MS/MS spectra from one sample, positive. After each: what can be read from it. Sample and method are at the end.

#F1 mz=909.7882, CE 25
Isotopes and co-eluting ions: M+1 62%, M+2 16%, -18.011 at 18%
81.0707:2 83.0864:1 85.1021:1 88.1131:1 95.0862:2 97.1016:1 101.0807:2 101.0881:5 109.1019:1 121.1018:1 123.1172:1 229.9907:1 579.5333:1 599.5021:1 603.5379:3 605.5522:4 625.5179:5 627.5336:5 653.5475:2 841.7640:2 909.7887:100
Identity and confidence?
Likely formula C57H106O6 ([M+Na]+, ion C57H106NaO6+). Likely class: Glycerolipids. Confidence 0.94. Eluted at 17.0 min.
Peaks: 909.7887 C57H106NaO6+ (precursor); 841.7640 C53H102NaO5+; 627.5336 C39H72NaO4+; 625.5179 C39H70NaO4+; 603.5379 C39H71O4+; 599.5021 C37H68NaO4+; 579.5333 C35H72NaO4+; 123.1172 C9H15+; 121.1018 C9H13+; 109.1019 C8H13+; 97.1016 C7H13+; 95.0862 C7H11+; 85.1021 C6H13+; 83.0864 C6H11+; 81.0707 C6H9+

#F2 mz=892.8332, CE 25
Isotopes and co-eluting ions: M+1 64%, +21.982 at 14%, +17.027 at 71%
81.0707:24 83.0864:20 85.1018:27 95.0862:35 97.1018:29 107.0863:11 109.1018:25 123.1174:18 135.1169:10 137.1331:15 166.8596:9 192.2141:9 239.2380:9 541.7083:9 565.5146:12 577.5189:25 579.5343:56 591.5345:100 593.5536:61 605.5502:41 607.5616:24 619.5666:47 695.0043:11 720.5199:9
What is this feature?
triacylglycerol; TG 53:1; C56H106O6; [M+NH4]+. Eluted at 17.1 min.
Peaks: 593.5536 C38H73O4+; 239.2380 C16H31O+; 137.1331 C10H17+; 135.1169 C10H15+; 123.1174 C9H15+; 109.1018 C8H13+; 107.0863 C8H11+; 97.1018 C7H13+; 95.0862 C7H11+; 85.1018 C6H13+; 83.0864 C6H11+; 81.0707 C6H9+

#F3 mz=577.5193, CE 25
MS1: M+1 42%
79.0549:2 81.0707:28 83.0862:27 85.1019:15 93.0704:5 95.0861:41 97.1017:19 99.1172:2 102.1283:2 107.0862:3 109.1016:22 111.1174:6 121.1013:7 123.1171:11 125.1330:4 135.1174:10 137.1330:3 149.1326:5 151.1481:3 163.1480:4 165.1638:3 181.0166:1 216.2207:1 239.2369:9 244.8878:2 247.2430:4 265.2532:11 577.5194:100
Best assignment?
The ion is C37H69O4+. Likely class: Glycerolipids. Confidence 1.00. Eluted at 17.2 min.
Peaks: 577.5194 C37H69O4+ (precursor); 265.2532 C18H33O+; 247.2430 C18H31+; 165.1638 C12H21+; 163.1480 C12H19+; 151.1481 C11H19+; 149.1326 C11H17+; 137.1330 C10H17+; 135.1174 C10H15+; 125.1330 C9H17+; 123.1171 C9H15+; 121.1013 C9H13+; 111.1174 C8H15+; 109.1016 C8H13+; 107.0862 C8H11+; 99.1172 C7H15+; 97.1017 C7H13+; 95.0861 C7H11+; 93.0704 C7H9+; 85.1019 C6H13+; 83.0862 C6H11+; 81.0707 C6H9+

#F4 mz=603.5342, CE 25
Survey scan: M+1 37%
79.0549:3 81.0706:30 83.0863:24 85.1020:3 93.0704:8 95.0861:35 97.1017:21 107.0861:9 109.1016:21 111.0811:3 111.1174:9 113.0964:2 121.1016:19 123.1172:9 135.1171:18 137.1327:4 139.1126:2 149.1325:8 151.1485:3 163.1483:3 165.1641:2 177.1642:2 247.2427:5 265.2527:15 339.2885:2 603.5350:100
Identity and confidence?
The ion is C39H71O4+. Likely class: Glycerolipids. Confidence 1.00. Eluted at 16.9 min.
Peaks: 603.5350 C39H71O4+ (precursor); 247.2427 C18H31+; 177.1642 C13H21+; 165.1641 C12H21+; 163.1483 C12H19+; 151.1485 C11H19+; 149.1325 C11H17+; 139.1126 C9H15O+; 137.1327 C10H17+; 135.1171 C10H15+; 123.1172 C9H15+; 121.1016 C9H13+; 113.0964 C7H13O+; 111.1174 C8H15+; 111.0811 C7H11O+; 109.1016 C8H13+; 107.0861 C8H11+; 97.1017 C7H13+; 95.0861 C7H11+; 93.0704 C7H9+; 85.1020 C6H13+; 83.0863 C6H11+; 81.0706 C6H9+; 79.0549 C6H7+

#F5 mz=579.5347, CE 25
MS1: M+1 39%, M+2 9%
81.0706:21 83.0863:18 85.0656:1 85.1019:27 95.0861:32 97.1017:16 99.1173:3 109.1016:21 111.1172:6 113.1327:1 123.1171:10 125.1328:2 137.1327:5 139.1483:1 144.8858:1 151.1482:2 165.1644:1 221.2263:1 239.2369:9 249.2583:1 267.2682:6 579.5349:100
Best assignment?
The ion is C37H71O4+. Likely class: Glycerolipids. Confidence 0.99. Eluted at 17.1 min.
Peaks: 579.5349 C37H71O4+ (precursor); 249.2583 C18H33+; 151.1482 C11H19+; 137.1327 C10H17+; 125.1328 C9H17+; 123.1171 C9H15+; 111.1172 C8H15+; 109.1016 C8H13+; 99.1173 C7H15+; 97.1017 C7H13+; 95.0861 C7H11+; 85.1019 C6H13+; 83.0863 C6H11+; 81.0706 C6H9+

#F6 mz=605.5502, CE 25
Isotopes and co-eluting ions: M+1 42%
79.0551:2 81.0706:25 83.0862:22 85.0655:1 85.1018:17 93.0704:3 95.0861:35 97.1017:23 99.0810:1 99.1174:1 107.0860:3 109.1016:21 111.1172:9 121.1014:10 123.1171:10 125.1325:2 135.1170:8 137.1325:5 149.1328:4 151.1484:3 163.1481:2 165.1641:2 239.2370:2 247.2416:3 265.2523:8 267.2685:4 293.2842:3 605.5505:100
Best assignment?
The ion is C39H73O4+. Likely class: Glycerolipids. Confidence 1.00. Eluted at 16.9 min.
Peaks: 605.5505 C39H73O4+ (precursor); 165.1641 C12H21+; 163.1481 C12H19+; 151.1484 C11H19+; 149.1328 C11H17+; 137.1325 C10H17+; 135.1170 C10H15+; 125.1325 C9H17+; 123.1171 C9H15+; 121.1014 C9H13+; 111.1172 C8H15+; 109.1016 C8H13+; 107.0860 C8H11+; 97.1017 C7H13+; 95.0861 C7H11+; 93.0704 C7H9+; 85.1018 C6H13+; 83.0862 C6H11+; 81.0706 C6H9+; 79.0551 C6H7+

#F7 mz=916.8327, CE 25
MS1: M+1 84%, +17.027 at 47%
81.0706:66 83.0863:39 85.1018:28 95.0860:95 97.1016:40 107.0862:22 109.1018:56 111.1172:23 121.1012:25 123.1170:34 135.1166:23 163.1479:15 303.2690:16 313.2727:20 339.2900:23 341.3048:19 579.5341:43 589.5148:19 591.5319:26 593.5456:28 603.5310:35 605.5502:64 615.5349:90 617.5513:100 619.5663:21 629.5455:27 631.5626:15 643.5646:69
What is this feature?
Lipid: TG 55:3 (C58H106O6, [M+NH4]+). Eluted at 16.8 min.
Peaks: 617.5513 C40H73O4+; 339.2900 C21H39O3+; 303.2690 C21H35O+; 135.1166 C10H15+; 123.1170 C9H15+; 121.1012 C9H13+; 111.1172 C8H15+; 109.1018 C8H13+; 107.0862 C8H11+; 97.1016 C7H13+; 95.0860 C7H11+; 85.1018 C6H13+; 83.0863 C6H11+; 81.0706 C6H9+

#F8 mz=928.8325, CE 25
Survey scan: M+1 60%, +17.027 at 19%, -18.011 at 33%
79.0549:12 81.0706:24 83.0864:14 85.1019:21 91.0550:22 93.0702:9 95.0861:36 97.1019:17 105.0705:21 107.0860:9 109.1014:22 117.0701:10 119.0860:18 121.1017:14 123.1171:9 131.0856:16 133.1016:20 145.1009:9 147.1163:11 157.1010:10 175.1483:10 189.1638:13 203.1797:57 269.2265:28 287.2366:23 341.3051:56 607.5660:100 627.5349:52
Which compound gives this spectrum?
Lipid: TG 56:4 (C59H106O6, [M+NH4]+). Eluted at 16.8 min.
Peaks: 203.1797 C15H23+; 189.1638 C14H21+; 175.1483 C13H19+; 157.1010 C12H13+; 133.1016 C10H13+; 131.0856 C10H11+; 123.1171 C9H15+; 121.1017 C9H13+; 119.0860 C9H11+; 117.0701 C9H9+; 109.1014 C8H13+; 107.0860 C8H11+; 105.0705 C8H9+; 97.1019 C7H13+; 95.0861 C7H11+; 93.0702 C7H9+; 91.0550 C7H7+; 85.1019 C6H13+; 83.0864 C6H11+; 81.0706 C6H9+; 79.0549 C6H7+

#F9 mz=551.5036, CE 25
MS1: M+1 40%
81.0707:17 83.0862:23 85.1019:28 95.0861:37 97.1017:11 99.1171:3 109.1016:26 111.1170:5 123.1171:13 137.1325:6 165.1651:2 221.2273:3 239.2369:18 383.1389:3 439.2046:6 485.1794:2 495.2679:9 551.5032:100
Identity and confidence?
The ion is C35H67O4+. Likely class: Glycerolipids. Confidence 1.00. Eluted at 17.0 min.
Peaks: 551.5032 C35H67O4+ (precursor); 221.2273 C16H29+; 165.1651 C12H21+; 137.1325 C10H17+; 123.1171 C9H15+; 111.1170 C8H15+; 109.1016 C8H13+; 99.1171 C7H15+; 97.1017 C7H13+; 95.0861 C7H11+; 85.1019 C6H13+; 83.0862 C6H11+; 81.0707 C6H9+

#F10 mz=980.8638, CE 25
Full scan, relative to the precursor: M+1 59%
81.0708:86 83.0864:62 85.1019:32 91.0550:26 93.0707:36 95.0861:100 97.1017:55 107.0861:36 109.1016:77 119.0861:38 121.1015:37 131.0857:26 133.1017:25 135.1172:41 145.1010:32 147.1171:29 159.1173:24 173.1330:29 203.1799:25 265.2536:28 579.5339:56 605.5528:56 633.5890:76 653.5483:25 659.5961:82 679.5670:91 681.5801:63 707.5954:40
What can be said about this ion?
The ion is C63H114NO6+. Likely class: Glycerolipids. Confidence 0.93. Eluted at 16.8 min.
Peaks: 679.5670 C45H75O4+; 633.5890 C44H75NO+•; 605.5528 C39H73O4+; 265.2536 C18H33O+; 203.1799 C15H23+; 173.1330 C13H17+; 159.1173 C12H15+; 147.1171 C11H15+; 145.1010 C11H13+; 135.1172 C10H15+; 133.1017 C10H13+; 131.0857 C10H11+; 121.1015 C9H13+; 119.0861 C9H11+; 109.1016 C8H13+; 107.0861 C8H11+; 97.1017 C7H13+; 95.0861 C7H11+; 93.0707 C7H9+; 91.0550 C7H7+; 85.1019 C6H13+; 83.0864 C6H11+; 81.0708 C6H9+

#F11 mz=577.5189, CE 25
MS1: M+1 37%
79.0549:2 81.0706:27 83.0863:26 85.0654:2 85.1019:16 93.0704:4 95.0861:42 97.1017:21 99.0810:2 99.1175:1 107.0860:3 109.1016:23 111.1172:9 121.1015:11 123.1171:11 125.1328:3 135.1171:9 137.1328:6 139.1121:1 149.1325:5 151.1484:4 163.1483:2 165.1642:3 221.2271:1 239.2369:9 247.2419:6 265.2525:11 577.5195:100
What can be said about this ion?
The ion is C37H69O4+. Likely class: Glycerolipids. Confidence 1.00. Eluted at 16.9 min.
Peaks: 577.5195 C37H69O4+ (precursor); 165.1642 C12H21+; 163.1483 C12H19+; 151.1484 C11H19+; 149.1325 C11H17+; 137.1328 C10H17+; 135.1171 C10H15+; 125.1328 C9H17+; 123.1171 C9H15+; 121.1015 C9H13+; 111.1172 C8H15+; 109.1016 C8H13+; 107.0860 C8H11+; 97.1017 C7H13+; 95.0861 C7H11+; 93.0704 C7H9+; 85.1019 C6H13+; 83.0863 C6H11+; 81.0706 C6H9+; 79.0549 C6H7+

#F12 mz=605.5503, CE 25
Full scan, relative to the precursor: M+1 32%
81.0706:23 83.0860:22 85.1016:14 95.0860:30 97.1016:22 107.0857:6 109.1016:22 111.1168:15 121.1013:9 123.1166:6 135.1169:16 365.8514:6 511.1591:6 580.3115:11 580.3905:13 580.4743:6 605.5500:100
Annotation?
Best ion formula, uncertain: C39H73O4+. Eluted at 17.3 min.
Peaks: 605.5500 C39H73O4+ (precursor); 135.1169 C10H15+; 123.1166 C9H15+; 121.1013 C9H13+; 111.1168 C8H15+; 109.1016 C8H13+; 107.0857 C8H11+; 97.1016 C7H13+; 95.0860 C7H11+; 85.1016 C6H13+; 83.0860 C6H11+; 81.0706 C6H9+

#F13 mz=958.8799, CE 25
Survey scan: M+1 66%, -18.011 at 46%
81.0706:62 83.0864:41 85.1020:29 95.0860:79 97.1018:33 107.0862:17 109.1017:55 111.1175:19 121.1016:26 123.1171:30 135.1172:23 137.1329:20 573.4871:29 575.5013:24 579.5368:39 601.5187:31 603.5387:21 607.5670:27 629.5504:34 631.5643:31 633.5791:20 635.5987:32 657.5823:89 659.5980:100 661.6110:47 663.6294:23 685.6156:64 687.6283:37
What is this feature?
triacylglycerol; TG 58:3; C61H112O6; [M+NH4]+. Sum composition; the individual chains are not resolved. Eluted at 17.2 min.
Peaks: 685.6156 C45H81O4+; 635.5987 C41H79O4+; 607.5670 C39H75O4+; 603.5387 C39H71O4+; 579.5368 C37H71O4+; 137.1329 C10H17+; 135.1172 C10H15+; 123.1171 C9H15+; 121.1016 C9H13+; 111.1175 C8H15+; 109.1017 C8H13+; 107.0862 C8H11+; 97.1018 C7H13+; 95.0860 C7H11+; 85.1020 C6H13+; 83.0864 C6H11+; 81.0706 C6H9+

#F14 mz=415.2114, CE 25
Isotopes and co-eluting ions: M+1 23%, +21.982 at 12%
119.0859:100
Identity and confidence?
The ion is C24H31O6+. Confidence 0.92. Eluted at 16.9 min.
Peaks: 119.0859 C9H11+
Candidates for C24H32O7 [M+H-H2O]+, with the chance of each: 0.27 Schizandrin, COc1cc2c(c(OC)c1OC)-c1c(cc(OC)c(OC)c1OC)CC(C)(O)C(C)C2; 0.73 something else

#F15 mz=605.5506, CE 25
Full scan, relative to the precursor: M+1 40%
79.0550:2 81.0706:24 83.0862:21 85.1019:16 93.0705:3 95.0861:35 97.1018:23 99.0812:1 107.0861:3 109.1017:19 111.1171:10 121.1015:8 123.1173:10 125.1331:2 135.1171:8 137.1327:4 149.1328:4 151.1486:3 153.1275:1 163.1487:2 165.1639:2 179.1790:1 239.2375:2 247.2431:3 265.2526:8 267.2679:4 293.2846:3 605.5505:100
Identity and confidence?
The ion is C39H73O4+. Likely class: Glycerolipids. Confidence 1.00. Eluted at 17.1 min.
Peaks: 605.5505 C39H73O4+ (precursor); 293.2846 C20H37O+; 247.2431 C18H31+; 239.2375 C16H31O+; 165.1639 C12H21+; 163.1487 C12H19+; 151.1486 C11H19+; 149.1328 C11H17+; 137.1327 C10H17+; 135.1171 C10H15+; 125.1331 C9H17+; 123.1173 C9H15+; 121.1015 C9H13+; 111.1171 C8H15+; 109.1017 C8H13+; 107.0861 C8H11+; 97.1018 C7H13+; 95.0861 C7H11+; 93.0705 C7H9+; 85.1019 C6H13+; 83.0862 C6H11+; 81.0706 C6H9+; 79.0550 C6H7+

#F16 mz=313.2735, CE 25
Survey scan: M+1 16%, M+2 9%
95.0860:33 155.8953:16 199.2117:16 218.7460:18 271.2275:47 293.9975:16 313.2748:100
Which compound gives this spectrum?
The ion is C19H37O3+. May be an in-source fragment. Confidence 0.93. Eluted at 17.1 min.
Peaks: 313.2748 C19H37O3+ (precursor); 271.2275 C16H31O3+; 95.0860 C7H11+

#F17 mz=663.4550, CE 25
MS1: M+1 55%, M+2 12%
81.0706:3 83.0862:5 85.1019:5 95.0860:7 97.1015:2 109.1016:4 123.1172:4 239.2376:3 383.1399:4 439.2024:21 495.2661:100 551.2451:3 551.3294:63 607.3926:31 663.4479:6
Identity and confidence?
Neutral formula C42H63O4P ([M+H]+); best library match Tris(2,4-di-tert-butylphenyl)phosphate, SMILES CC(C)(C)c1ccc(OP(=O)(Oc2ccc(C(C)(C)C)cc2C(C)(C)C)Oc2ccc(C(C)(C)C)cc2C(C)(C)C)c(C(C)(C)C)c1. Class: Organic acids and derivatives > Organic phosphoric acids and derivatives. Eluted at 17.3 min.
Peaks: 607.3926 C38H56O4P+; 551.3294 C34H48O4P+

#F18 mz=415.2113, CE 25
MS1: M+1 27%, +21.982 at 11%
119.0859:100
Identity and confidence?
The ion is C24H31O6+. Confidence 0.92. Eluted at 17.4 min.
Peaks: 119.0859 C9H11+
Candidates for C24H32O7 [M+H-H2O]+, with the chance of each: 0.27 Schizandrin, COc1cc2c(c(OC)c1OC)-c1c(cc(OC)c(OC)c1OC)CC(C)(O)C(C)C2; 0.73 something else

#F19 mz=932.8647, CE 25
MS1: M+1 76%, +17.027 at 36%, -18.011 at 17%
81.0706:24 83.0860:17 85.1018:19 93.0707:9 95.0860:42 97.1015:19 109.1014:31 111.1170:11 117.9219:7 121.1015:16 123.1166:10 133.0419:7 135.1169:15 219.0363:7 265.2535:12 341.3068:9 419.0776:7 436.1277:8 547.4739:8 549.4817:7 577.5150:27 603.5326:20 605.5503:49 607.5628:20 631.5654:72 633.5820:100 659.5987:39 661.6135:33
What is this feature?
triacylglycerol; TG 56:2; C59H110O6; [M+NH4]+. Eluted at 17.2 min.
Peaks: 659.5987 C43H79O4+; 547.4739 C35H63O4+; 341.3068 C21H41O3+; 265.2535 C18H33O+; 135.1169 C10H15+; 123.1166 C9H15+; 121.1015 C9H13+; 111.1170 C8H15+; 109.1014 C8H13+; 97.1015 C7H13+; 95.0860 C7H11+; 93.0707 C7H9+; 85.1018 C6H13+; 83.0860 C6H11+; 81.0706 C6H9+

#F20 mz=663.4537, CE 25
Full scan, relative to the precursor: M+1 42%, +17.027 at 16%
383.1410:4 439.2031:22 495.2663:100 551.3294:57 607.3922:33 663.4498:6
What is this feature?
Neutral formula C42H63O4P ([M+H]+); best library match Tris(2,4-di-tert-butylphenyl)phosphate, SMILES CC(C)(C)c1ccc(OP(=O)(Oc2ccc(C(C)(C)C)cc2C(C)(C)C)Oc2ccc(C(C)(C)C)cc2C(C)(C)C)c(C(C)(C)C)c1. Compound class: Organic phosphoric acids and derivatives. Eluted at 17.2 min.
Peaks: 663.4498 C42H64O4P+ (precursor); 607.3922 C38H56O4P+; 551.3294 C34H48O4P+

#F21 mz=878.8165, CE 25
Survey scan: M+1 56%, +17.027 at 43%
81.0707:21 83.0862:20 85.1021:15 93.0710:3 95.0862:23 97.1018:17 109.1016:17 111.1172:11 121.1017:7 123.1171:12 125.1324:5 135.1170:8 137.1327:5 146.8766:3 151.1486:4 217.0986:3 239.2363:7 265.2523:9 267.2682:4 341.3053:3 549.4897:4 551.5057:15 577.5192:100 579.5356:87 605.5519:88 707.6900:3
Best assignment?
triacylglycerol; TG 52:1; C55H104O6; [M+NH4]+. Only the total of carbons and double bonds is known. Eluted at 17.0 min.
Peaks: 605.5519 C39H73O4+; 579.5356 C37H71O4+; 551.5057 C35H67O4+; 151.1486 C11H19+; 137.1327 C10H17+; 135.1170 C10H15+; 125.1324 C9H17+; 123.1171 C9H15+; 121.1017 C9H13+; 111.1172 C8H15+; 109.1016 C8H13+; 97.1018 C7H13+; 95.0862 C7H11+; 85.1021 C6H13+; 83.0862 C6H11+; 81.0707 C6H9+

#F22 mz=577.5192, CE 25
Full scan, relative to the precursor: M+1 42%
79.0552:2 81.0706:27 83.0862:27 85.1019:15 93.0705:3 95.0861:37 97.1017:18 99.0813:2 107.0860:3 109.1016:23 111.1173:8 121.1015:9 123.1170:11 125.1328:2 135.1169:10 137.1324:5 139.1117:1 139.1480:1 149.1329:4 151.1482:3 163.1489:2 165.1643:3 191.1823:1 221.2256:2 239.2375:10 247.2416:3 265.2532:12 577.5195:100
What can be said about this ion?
The ion is C37H69O4+. Likely class: Glycerolipids. Confidence 1.00. Eluted at 17.0 min.
Peaks: 577.5195 C37H69O4+ (precursor); 265.2532 C18H33O+; 239.2375 C16H31O+; 165.1643 C12H21+; 163.1489 C12H19+; 151.1482 C11H19+; 149.1329 C11H17+; 137.1324 C10H17+; 135.1169 C10H15+; 125.1328 C9H17+; 123.1170 C9H15+; 121.1015 C9H13+; 111.1173 C8H15+; 109.1016 C8H13+; 107.0860 C8H11+; 99.0813 C6H11O+; 97.1017 C7H13+; 95.0861 C7H11+; 93.0705 C7H9+; 85.1019 C6H13+; 83.0862 C6H11+; 81.0706 C6H9+; 79.0552 C6H7+

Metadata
Organism: Homo sapiens
Instrument: Thermo Q Exactive Orbitrap
Medium: DMEM with 10% fetal bovine serum
Method: positive ion mode
Strain: RCC4
Genotype: STBD1 knockdown (shSTBD1)
Material: renal cancer cells
Extract: methanol-chloroform lipid extraction
Project: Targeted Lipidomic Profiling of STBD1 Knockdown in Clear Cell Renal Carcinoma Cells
